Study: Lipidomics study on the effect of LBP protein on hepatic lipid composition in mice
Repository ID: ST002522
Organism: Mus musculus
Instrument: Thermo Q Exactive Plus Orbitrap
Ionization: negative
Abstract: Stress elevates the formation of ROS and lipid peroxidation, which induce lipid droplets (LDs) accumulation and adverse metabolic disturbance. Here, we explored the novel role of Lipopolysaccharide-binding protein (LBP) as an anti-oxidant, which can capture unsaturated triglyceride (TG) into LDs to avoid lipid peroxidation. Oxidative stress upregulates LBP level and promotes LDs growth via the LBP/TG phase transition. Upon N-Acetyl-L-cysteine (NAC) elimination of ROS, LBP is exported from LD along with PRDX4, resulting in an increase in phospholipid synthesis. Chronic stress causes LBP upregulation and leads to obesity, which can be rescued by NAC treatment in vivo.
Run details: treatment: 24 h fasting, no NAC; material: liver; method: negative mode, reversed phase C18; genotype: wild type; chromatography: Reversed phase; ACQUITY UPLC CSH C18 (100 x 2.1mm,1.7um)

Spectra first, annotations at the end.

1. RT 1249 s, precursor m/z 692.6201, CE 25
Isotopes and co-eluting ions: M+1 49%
356.708: 15 | 390.379: 13 | 419.514: 11 | 504.059: 12 | 646.615: 100 = C42H80NO3- (CH2O2 lost) | 654.240: 12
2. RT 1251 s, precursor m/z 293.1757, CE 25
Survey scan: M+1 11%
172.899: 5 | 193.159: 12 = C13H21O- | 215.993: 4 | 220.147: 17 = C14H20O2-• | 221.154: 77 = C14H21O2- (C3H4O2 lost) | 229.169: 6 | 230.808: 6 | 236.105: 100 = C13H16O4-•
249.184: 8 | 293.176: 41 = C17H25O4- precursor
3. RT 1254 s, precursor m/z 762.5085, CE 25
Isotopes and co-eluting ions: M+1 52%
112.985: 14 | 144.905: 5 | 161.935: 4 | 229.197: 5 = C17H25- | 255.233: 68 = C16H31O2- | 283.243: 34 = C21H31- | 301.222: 7 | 327.233: 100 = C22H31O2-
452.280: 16 = C28H38NO4- | 762.508: 56 = C43H73NO8P- precursor
4. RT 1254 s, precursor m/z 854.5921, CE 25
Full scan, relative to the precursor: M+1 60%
167.817: 6 | 213.879: 6 | 283.264: 41 = C18H35O2- | 301.219: 10 | 303.232: 100 = C20H31O2- | 310.930: 8 | 349.239: 6 = C21H33O4- | 508.336: 9
794.568: 50 = C45H81NO8P- (C2H4O2 lost)
5. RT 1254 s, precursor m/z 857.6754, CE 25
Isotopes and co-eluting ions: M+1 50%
168.042: 13 = C4H11NO4P- | 301.212: 14 = C15H29N2O4- | 301.250: 8 = C16H33N2O3- | 307.118: 4 | 316.018: 5 | 650.364: 5 | 797.656: 100 = C46H90N2O6P- (C2H4O2 lost) | 837.320: 5
6. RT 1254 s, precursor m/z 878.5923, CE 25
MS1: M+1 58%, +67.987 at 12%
91.994: 7 | 135.834: 8 | 190.202: 7 | 283.264: 25 = C18H35O2- | 327.233: 53 = C22H31O2- | 443.747: 8 | 818.568: 100 = C47H81NO8P- (C2H4O2 lost)
7. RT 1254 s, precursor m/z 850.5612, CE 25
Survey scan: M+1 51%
165.206: 3 | 168.044: 5 = C4H11NO4P- | 224.071: 4 = C14H10NO2- | 229.196: 4 = C17H25- | 255.233: 66 = C16H31O2- | 283.243: 38 = C21H31- | 301.209: 8 | 303.234: 7
327.233: 100 = C22H31O2- | 480.310: 18 | 541.266: 3 | 790.540: 95 = C45H77NO8P- (C2H4O2 lost)
8. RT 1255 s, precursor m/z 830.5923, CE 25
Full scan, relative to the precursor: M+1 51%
123.003: 3 | 166.064: 4 | 279.233: 100 = C18H31O2- | 279.266: 7 | 281.249: 12 | 283.265: 31 | 301.227: 10 | 508.343: 8
762.510: 5 | 770.571: 71 = C43H81NO8P- (C2H4O2 lost)
9. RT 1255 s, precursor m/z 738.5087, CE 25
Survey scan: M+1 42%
79.964: 8 | 168.062: 7 | 229.990: 10 | 255.233: 43 = C16H31O2- | 279.232: 21 = C18H31O2- | 303.233: 100 = C20H31O2- | 452.284: 8 | 738.509: 26 = C41H73NO8P- precursor
10. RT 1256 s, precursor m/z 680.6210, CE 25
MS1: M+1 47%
362.916: 14 | 492.096: 13 | 609.085: 15 | 634.613: 100 = C41H80NO3- (CH2O2 lost)
11. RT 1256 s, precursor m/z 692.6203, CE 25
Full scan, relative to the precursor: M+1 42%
301.229: 12 | 364.362: 5 | 390.376: 8 | 616.606: 5 | 646.615: 100 = C42H80NO3- (CH2O2 lost)
12. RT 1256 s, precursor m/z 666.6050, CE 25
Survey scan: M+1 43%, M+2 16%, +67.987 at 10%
95.963: 8 | 112.985: 9 | 174.955: 11 | 242.943: 12 | 263.236: 9 | 301.218: 11 | 389.186: 8 | 620.597: 100 = C40H78NO3- (CH2O2 lost)

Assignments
1 (692.6201): The ion is C43H82NO5-.
2 (293.1757): The ion is C17H25O4-.
3 (762.5085): Lipid PE 38:6 (C43H74NO8P, [M-H]-); chains and positions are not fixed.
4 (854.5921): Lipid: PC 18:0_20:4 (C46H84NO8P, [M+HCOO]-).
5 (857.6754): Level 3: SM 42:2;O2 | C47H93N2O6P | [M+HCOO]-.
6 (878.5923): Lipid: PC 18:0_22:6 (C48H84NO8P, [M+HCOO]-). Chain lengths come from the fragments; sn-positions and double-bond positions are open.
7 (850.5612): Fragments are those of a phosphatidylcholine. Mass fits PC 16:0_22:6, C46H80NO8P, as [M+HCOO]-.
8 (830.5923): PC 36:2, C44H84NO8P, [M+HCOO]-; phosphatidylcholine by its class-specific fragments.
9 (738.5087): C41H73NO8P-; most likely C41H74NO8P as [M-H]-. No structure assigned.
10 (680.6210): The ion is C42H82NO5-.
11 (692.6203): The ion is C43H82NO5-.
12 (666.6050): The ion is C41H80NO5-.
